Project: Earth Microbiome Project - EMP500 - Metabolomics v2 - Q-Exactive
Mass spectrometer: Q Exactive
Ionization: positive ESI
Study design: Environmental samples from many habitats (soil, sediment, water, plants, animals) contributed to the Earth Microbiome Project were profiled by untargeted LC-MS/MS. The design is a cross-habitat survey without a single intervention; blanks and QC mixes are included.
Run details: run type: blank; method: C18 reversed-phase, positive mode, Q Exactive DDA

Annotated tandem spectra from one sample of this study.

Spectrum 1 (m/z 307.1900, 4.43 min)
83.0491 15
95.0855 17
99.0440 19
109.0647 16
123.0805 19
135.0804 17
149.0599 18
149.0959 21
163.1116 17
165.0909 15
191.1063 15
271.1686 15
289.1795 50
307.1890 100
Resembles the [M+H-H2O]+ spectrum of FA 18:3;O2 (m/z 293.2111); the precursor differs by +O -H2. That gives C18H27O4+. The formula is firmer than the structure.
Annotated peaks: 83.0491 C5H7O+; 95.0855 C7H11+; 109.0647 C7H9O+ (C11H18O3 lost); 123.0805 C8H11O+ (C10H16O3 lost); 135.0804 C9H11O+ (C9H16O3 lost); 149.0599 C9H9O2+ (C9H18O2 lost); 149.0959 C10H13O+ (C8H14O3 lost); 163.1116 C11H15O+ (C7H12O3 lost); 191.1063 C12H15O2+ (C6H12O2 lost); 289.1795 C18H25O3+ (H2O lost); 307.1890 precursor

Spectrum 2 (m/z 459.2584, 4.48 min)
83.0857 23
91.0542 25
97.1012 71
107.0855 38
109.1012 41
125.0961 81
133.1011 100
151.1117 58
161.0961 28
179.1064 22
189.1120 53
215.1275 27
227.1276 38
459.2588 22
Tentative composition C23H39O9+. (p = 0.83).
Annotated peaks: 83.0857 C6H11+; 91.0542 C7H7+; 97.1012 C7H13+; 107.0855 C8H11+; 109.1012 C8H13+; 125.0961 C8H13O+; 133.1011 C10H13+; 151.1117 C10H15O+; 161.0961 C11H13O+; 179.1064 C11H15O2+; 189.1120 C9H17O4+; 215.1275 C11H19O4+; 227.1276 C12H19O4+; 459.2588 precursor

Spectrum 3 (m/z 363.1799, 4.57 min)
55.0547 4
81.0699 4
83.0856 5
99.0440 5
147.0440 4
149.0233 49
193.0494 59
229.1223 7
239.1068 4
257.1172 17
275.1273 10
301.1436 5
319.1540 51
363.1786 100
Ion formula C20H27O6+; adduct and structure open. (p = 0.99).
Annotated peaks: 55.0547 C4H7+; 81.0699 C6H9+; 83.0856 C6H11+; 99.0440 C5H7O2+; 147.0440 C9H7O2+; 149.0233 C8H5O3+; 193.0494 C10H9O4+ (C10H18O2 lost); 229.1223 C15H17O2+ (C5H10O4 lost); 257.1172 C16H17O3+ (C4H10O3 lost); 275.1273 C16H19O4+ (C4H8O2 lost); 301.1436 C18H21O4+ (C2H6O2 lost); 319.1540 C18H23O5+ (C2H4O lost); 363.1786 precursor

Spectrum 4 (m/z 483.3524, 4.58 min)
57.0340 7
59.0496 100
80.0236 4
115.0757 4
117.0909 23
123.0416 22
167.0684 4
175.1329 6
C24H50O9, [M+H]+: PPG (8) or an isomer (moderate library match). CC(O)COC(C)COC(C)COC(C)COC(C)COC(C)COC(C)COC(C)CO.
Annotated peaks: 57.0340 C3H5O+; 59.0496 C3H7O+; 115.0757 C6H11O2+; 117.0909 C6H13O2+; 175.1329 C9H19O3+

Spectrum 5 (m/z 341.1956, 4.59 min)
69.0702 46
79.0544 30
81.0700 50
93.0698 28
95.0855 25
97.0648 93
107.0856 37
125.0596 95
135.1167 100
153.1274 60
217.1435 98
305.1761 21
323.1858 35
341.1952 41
Ion C18H29O6+, likely [M+H]+ of C18H28O6; structure open. (p = 0.78).
Annotated peaks: 69.0702 C5H9+; 79.0544 C6H7+; 81.0700 C6H9+; 93.0698 C7H9+; 95.0855 C7H11+; 97.0648 C6H9O+; 107.0856 C8H11+; 125.0596 C7H9O2+; 135.1167 C10H15+; 153.1274 C10H17O+ (C8H12O5 lost); 217.1435 C11H21O4+ (C7H8O2 lost); 323.1858 C18H27O5+ (H2O lost); 341.1952 precursor

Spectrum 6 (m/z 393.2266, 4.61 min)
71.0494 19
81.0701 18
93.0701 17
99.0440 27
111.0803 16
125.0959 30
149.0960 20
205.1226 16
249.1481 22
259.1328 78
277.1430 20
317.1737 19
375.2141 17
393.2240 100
No confident match or formula.

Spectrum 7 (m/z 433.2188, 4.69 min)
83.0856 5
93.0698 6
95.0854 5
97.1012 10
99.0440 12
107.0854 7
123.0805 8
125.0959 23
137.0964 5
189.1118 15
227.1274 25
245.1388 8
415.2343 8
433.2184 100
Ion C22H34NaO7+, likely [M+Na]+ of C22H34O7; structure open. (p = 0.93).
Annotated peaks: 83.0856 C6H11+; 93.0698 C7H9+; 95.0854 C7H11+; 97.1012 C7H13+; 99.0440 C5H7O2+; 107.0854 C8H11+; 123.0805 C8H11O+; 125.0959 C8H13O+; 137.0964 C9H13O+; 189.1118 C9H17O4+; 227.1274 C12H19O4+; 245.1388 C12H21O5+ (C10H13NaO2 lost); 433.2184 precursor

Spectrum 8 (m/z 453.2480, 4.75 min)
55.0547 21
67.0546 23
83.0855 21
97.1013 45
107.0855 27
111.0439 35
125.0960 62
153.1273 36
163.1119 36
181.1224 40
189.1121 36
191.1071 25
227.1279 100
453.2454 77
Ion formula C24H37O8+; adduct and structure open. (p = 0.95).
Annotated peaks: 55.0547 C4H7+; 67.0546 C5H7+; 83.0855 C6H11+; 97.1013 C7H13+; 107.0855 C8H11+; 111.0439 C6H7O2+; 125.0960 C8H13O+; 153.1273 C10H17O+; 163.1119 C11H15O+; 181.1224 C11H17O2+; 189.1121 C9H17O4+; 191.1071 C12H15O2+; 227.1279 C12H19O4+; 453.2454 precursor

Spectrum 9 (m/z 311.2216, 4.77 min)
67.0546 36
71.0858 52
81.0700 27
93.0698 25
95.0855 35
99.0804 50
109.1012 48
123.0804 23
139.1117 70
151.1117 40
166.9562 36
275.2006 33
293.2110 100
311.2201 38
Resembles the [M+H]+ spectrum of FA 18:2;O (m/z 297.2424); the precursor differs by +O -H2. Formula C18H30O4, [M+H]+. The scaffold is a hypothesis.
Annotated peaks: 67.0546 C5H7+; 71.0858 C5H11+; 81.0700 C6H9+; 93.0698 C7H9+; 95.0855 C7H11+; 99.0804 C6H11O+; 109.1012 C8H13+; 123.0804 C8H11O+ (C10H20O3 lost); 151.1117 C10H15O+ (C8H16O3 lost); 275.2006 C18H27O2+ (2 H2O lost); 293.2110 C18H29O3+ (H2O lost); 311.2201 precursor

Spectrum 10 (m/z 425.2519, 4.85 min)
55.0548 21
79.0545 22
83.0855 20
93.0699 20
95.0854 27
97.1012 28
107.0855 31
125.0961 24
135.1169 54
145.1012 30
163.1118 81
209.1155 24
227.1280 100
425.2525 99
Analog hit: 2-[5-[2-[2-[5-(2-oxopropyl)oxolan-2-yl]propanoyloxy]butyl]oxolan-2-yl]propanoic acid | CCC(CC1CCC(C(C)C(=O)O)O1)OC(=O)C(C)C1CCC(CC(C)=O)O1 | [M+H-H2O]+ | delta +44.0262 | +C2H4O. That gives C23H37O7+. Treat the relationship as a lead only.
Annotated peaks: 55.0548 C4H7+; 79.0545 C6H7+; 93.0699 C7H9+; 95.0854 C7H11+; 97.1012 C7H13+; 107.0855 C8H11+; 125.0961 C8H13O+; 135.1169 C10H15+; 145.1012 C11H13+; 163.1118 C11H15O+; 227.1280 C12H19O4+ (C11H18O3 lost); 425.2525 precursor

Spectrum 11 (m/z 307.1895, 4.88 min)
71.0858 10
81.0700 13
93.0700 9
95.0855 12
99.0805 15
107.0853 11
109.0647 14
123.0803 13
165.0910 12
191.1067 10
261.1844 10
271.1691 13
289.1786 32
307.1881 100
Unassigned.

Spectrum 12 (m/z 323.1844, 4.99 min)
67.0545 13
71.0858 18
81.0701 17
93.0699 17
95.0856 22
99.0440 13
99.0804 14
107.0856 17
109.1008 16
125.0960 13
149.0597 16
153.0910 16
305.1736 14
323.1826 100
Unassigned.

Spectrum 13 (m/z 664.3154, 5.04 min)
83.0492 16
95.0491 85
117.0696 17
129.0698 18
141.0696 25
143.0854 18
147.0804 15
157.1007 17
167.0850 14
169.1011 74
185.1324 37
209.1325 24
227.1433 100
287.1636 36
Ion C30H50NO15+, likely [M+NH4]+ of C30H46O15; structure open. (p = 0.92).
Annotated peaks: 83.0492 C5H7O+; 95.0491 C6H7O+; 117.0696 C9H9+; 129.0698 C10H9+; 141.0696 C11H9+; 143.0854 C11H11+; 147.0804 C10H11O+; 157.1007 C12H13+; 167.0850 C13H11+; 169.1011 C13H13+; 185.1324 C14H17+; 209.1325 C16H17+; 227.1433 C16H19O+; 287.1636 C18H23O3+

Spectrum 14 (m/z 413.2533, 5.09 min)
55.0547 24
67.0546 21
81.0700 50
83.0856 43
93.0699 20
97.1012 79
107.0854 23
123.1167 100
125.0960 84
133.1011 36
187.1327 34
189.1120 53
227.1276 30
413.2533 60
Tentative composition C22H37O7+. (p = 0.56).
Annotated peaks: 55.0547 C4H7+; 67.0546 C5H7+; 81.0700 C6H9+; 83.0856 C6H11+; 93.0699 C7H9+; 97.1012 C7H13+; 107.0854 C8H11+; 123.1167 C9H15+; 125.0960 C8H13O+; 133.1011 C10H13+; 187.1327 C10H19O3+; 189.1120 C9H17O4+; 227.1276 C12H19O4+ (C10H18O3 lost); 413.2533 precursor

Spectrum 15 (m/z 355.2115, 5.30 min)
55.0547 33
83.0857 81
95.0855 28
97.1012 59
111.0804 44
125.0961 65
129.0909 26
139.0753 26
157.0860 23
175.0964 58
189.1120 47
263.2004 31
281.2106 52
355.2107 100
Tentative composition C19H31O6+. (p = 0.88).
Annotated peaks: 55.0547 C4H7+; 83.0857 C6H11+; 95.0855 C7H11+; 97.1012 C7H13+; 111.0804 C7H11O+; 125.0961 C8H13O+; 129.0909 C7H13O2+; 139.0753 C8H11O2+; 157.0860 C8H13O3+ (C11H18O3 lost); 175.0964 C8H15O4+ (C11H16O2 lost); 189.1120 C9H17O4+ (C10H14O2 lost); 263.2004 C17H27O2+ (C2H4O4 lost); 281.2106 C17H29O3+ (C2H2O3 lost); 355.2107 precursor

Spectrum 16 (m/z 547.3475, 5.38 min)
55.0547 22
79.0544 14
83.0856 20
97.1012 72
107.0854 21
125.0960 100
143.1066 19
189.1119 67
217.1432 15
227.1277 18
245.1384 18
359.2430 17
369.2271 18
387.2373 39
Ion C28H51O10+, likely [M+H]+ of C28H50O10; structure open. (p = 0.83).
Annotated peaks: 55.0547 C4H7+; 79.0544 C6H7+; 83.0856 C6H11+; 97.1012 C7H13+; 107.0854 C8H11+; 125.0960 C8H13O+; 143.1066 C8H15O2+; 189.1119 C9H17O4+; 217.1432 C11H21O4+; 227.1277 C12H19O4+; 245.1384 C12H21O5+; 359.2430 C19H35O6+ (C9H16O4 lost); 369.2271 C20H33O6+ (C8H18O4 lost); 387.2373 C20H35O7+ (C8H16O3 lost)

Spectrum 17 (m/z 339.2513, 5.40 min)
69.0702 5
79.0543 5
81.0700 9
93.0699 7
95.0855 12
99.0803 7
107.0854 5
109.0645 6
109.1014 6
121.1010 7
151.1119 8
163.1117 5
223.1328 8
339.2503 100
Level 3: related to FA 18:3;O, with +C2H4O (+44.0262 Da). Likely C20H34O4, observed as [M+H]+. Treat the relationship as a lead only.
Annotated peaks: 69.0702 C5H9+; 79.0543 C6H7+; 81.0700 C6H9+; 93.0699 C7H9+; 95.0855 C7H11+; 99.0803 C6H11O+; 107.0854 C8H11+; 109.1014 C8H13+; 121.1010 C9H13+; 151.1119 C10H15O+ (C10H20O3 lost); 163.1117 C11H15O+ (C9H20O3 lost); 339.2503 precursor

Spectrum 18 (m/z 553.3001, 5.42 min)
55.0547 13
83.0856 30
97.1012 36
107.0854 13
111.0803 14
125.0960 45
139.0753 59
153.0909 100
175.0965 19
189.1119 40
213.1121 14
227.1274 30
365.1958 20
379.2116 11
Tentative composition C29H45O10+. Another ion of the same compound would help confirm this. (p = 0.76).
Annotated peaks: 55.0547 C4H7+; 83.0856 C6H11+; 97.1012 C7H13+; 107.0854 C8H11+; 111.0803 C7H11O+; 125.0960 C8H13O+; 139.0753 C8H11O2+; 153.0909 C9H13O2+; 175.0965 C8H15O4+; 189.1119 C9H17O4+; 213.1121 C11H17O4+; 227.1274 C12H19O4+; 365.1958 C20H29O6+ (C9H16O4 lost); 379.2116 C21H31O6+ (C8H14O4 lost)

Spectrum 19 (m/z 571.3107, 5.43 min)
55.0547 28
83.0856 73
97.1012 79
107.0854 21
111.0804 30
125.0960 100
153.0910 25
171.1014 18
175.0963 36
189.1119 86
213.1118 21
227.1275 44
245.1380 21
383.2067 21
Tentative composition C29H47O11+. (p = 0.78).
Annotated peaks: 55.0547 C4H7+; 83.0856 C6H11+; 97.1012 C7H13+; 107.0854 C8H11+; 111.0804 C7H11O+; 125.0960 C8H13O+; 153.0910 C9H13O2+; 171.1014 C9H15O3+; 175.0963 C8H15O4+; 189.1119 C9H17O4+; 213.1118 C11H17O4+; 227.1275 C12H19O4+; 245.1380 C12H21O5+; 383.2067 C20H31O7+ (C9H16O4 lost)

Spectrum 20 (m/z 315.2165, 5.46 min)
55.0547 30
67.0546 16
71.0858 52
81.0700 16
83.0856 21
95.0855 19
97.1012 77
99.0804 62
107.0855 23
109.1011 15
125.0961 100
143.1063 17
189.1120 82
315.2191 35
Tentative composition C17H31O5+. (p = 0.81).
Annotated peaks: 55.0547 C4H7+; 67.0546 C5H7+; 71.0858 C5H11+; 81.0700 C6H9+; 83.0856 C6H11+; 95.0855 C7H11+; 97.1012 C7H13+; 99.0804 C6H11O+; 107.0855 C8H11+; 109.1011 C8H13+; 125.0961 C8H13O+ (C9H18O4 lost); 143.1063 C8H15O2+ (C9H16O3 lost); 189.1120 C9H17O4+ (C8H14O lost); 315.2191 precursor

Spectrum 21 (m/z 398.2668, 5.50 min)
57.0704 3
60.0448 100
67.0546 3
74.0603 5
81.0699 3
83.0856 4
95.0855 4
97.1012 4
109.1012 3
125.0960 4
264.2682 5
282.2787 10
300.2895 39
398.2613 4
C18H40NO6P, [M+H]+: SPBP 18:0;O3 or an isomer (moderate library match). (sphingoid base phosphate).
Annotated peaks: 60.0448 C2H6NO+; 74.0603 C3H8NO+; 300.2895 C18H38NO2+ (H3PO4 lost)

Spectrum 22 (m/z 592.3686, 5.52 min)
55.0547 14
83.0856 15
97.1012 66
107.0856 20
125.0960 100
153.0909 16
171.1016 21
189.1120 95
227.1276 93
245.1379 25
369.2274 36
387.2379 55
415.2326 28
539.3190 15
Ion C29H54NO11+, likely [M+NH4]+ of C29H50O11; structure open. (p = 1.00).
Annotated peaks: 55.0547 C4H7+; 83.0856 C6H11+; 97.1012 C7H13+; 107.0856 C8H11+; 125.0960 C8H13O+; 153.0909 C9H13O2+; 171.1016 C9H15O3+; 189.1120 C9H17O4+; 227.1276 C12H19O4+; 245.1379 C12H21O5+; 369.2274 C20H33O6+; 387.2379 C20H35O7+; 415.2326 C21H35O8+ (C8H19NO3 lost)

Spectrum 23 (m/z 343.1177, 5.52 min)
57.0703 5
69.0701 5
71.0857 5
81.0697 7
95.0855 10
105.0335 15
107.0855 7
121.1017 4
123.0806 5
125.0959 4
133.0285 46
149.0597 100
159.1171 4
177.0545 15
Ion formula C19H19O6+; adduct and structure open. Class: Benzene and substituted derivatives. (p = 0.99).
Annotated peaks: 57.0703 C4H9+; 69.0701 C5H9+; 71.0857 C5H11+; 81.0697 C6H9+; 95.0855 C7H11+; 105.0335 C7H5O+; 107.0855 C8H11+; 123.0806 C8H11O+; 125.0959 C8H13O+; 133.0285 C8H5O2+; 149.0597 C9H9O2+ (C10H10O4 lost); 177.0545 C10H9O3+ (C9H10O3 lost)

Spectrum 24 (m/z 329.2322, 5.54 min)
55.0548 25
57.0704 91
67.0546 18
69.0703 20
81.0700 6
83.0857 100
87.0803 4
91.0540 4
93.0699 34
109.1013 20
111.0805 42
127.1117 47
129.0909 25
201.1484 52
Tentative composition C18H33O5+. (p = 0.81).
Annotated peaks: 55.0548 C4H7+; 57.0704 C4H9+; 67.0546 C5H7+; 69.0703 C5H9+; 81.0700 C6H9+; 83.0857 C6H11+; 87.0803 C5H11O+; 91.0540 C7H7+; 93.0699 C7H9+; 109.1013 C8H13+; 111.0805 C7H11O+; 127.1117 C8H15O+; 129.0909 C7H13O2+; 201.1484 C11H21O3+ (C7H12O2 lost)

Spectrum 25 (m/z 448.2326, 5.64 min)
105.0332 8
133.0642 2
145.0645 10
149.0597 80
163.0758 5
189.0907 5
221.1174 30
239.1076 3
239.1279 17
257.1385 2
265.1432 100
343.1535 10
Ion C24H34NO7+, likely [M+NH4]+ of C24H30O7; structure open. (p = 0.97).
Annotated peaks: 105.0332 C7H5O+; 145.0645 C10H9O+; 149.0597 C9H9O2+; 163.0758 C10H11O2+; 189.0907 C12H13O2+; 221.1174 C13H17O3+; 239.1279 C13H19O4+; 265.1432 C15H21O4+ (C9H13NO3 lost); 343.1535 C20H23O5+ (C4H11NO2 lost)

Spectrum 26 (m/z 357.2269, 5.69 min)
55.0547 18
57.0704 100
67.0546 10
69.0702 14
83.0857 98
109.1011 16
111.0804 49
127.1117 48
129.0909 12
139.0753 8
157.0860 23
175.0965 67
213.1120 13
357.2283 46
Tentative composition C19H33O6+. (p = 0.69).
Annotated peaks: 55.0547 C4H7+; 57.0704 C4H9+; 67.0546 C5H7+; 69.0702 C5H9+; 83.0857 C6H11+; 109.1011 C8H13+; 111.0804 C7H11O+; 127.1117 C8H15O+; 129.0909 C7H13O2+; 139.0753 C8H11O2+; 157.0860 C8H13O3+; 175.0965 C8H15O4+ (C11H18O2 lost); 213.1120 C11H17O4+ (C8H16O2 lost); 357.2283 precursor

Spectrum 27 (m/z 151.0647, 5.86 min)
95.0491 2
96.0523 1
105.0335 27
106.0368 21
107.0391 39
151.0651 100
Not annotated.

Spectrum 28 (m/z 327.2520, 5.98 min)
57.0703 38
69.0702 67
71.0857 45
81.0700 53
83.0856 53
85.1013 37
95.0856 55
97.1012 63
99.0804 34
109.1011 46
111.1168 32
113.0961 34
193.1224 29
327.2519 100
Level 3: related to FA 18:1, with +CO2 (+43.9898 Da). Likely C19H34O4, observed as [M+H]+. The scaffold is a hypothesis.
Annotated peaks: 57.0703 C4H9+; 69.0702 C5H9+; 71.0857 C5H11+; 81.0700 C6H9+; 83.0856 C6H11+; 85.1013 C6H13+; 95.0856 C7H11+; 97.1012 C7H13+; 99.0804 C6H11O+; 109.1011 C8H13+; 111.1168 C8H15+; 113.0961 C7H13O+; 327.2519 precursor

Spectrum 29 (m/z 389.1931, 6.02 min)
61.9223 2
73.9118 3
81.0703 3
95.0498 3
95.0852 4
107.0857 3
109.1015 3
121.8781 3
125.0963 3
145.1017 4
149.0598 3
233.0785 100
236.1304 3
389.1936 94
Ion C20H30NaO6+, likely [M+Na]+ of C20H30O6; structure open. (p = 0.93).
Annotated peaks: 145.1017 C11H13+; 233.0785 C11H14NaO4+ (C9H16O2 lost); 389.1936 precursor

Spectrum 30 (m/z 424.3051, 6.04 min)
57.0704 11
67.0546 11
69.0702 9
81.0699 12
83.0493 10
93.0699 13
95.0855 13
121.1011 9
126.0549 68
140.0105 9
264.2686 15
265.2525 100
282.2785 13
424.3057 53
Precursor ion composition C24H42NO5+; no structure assigned.
Annotated peaks: 57.0704 C4H9+; 67.0546 C5H7+; 69.0702 C5H9+; 81.0699 C6H9+; 83.0493 C5H7O+; 93.0699 C7H9+; 95.0855 C7H11+; 121.1011 C9H13+; 264.2686 C18H34N+ (C6H8O5 lost); 265.2525 C18H33O+ (C6H9NO4 lost); 282.2785 C18H36NO+ (C6H6O4 lost); 424.3057 precursor
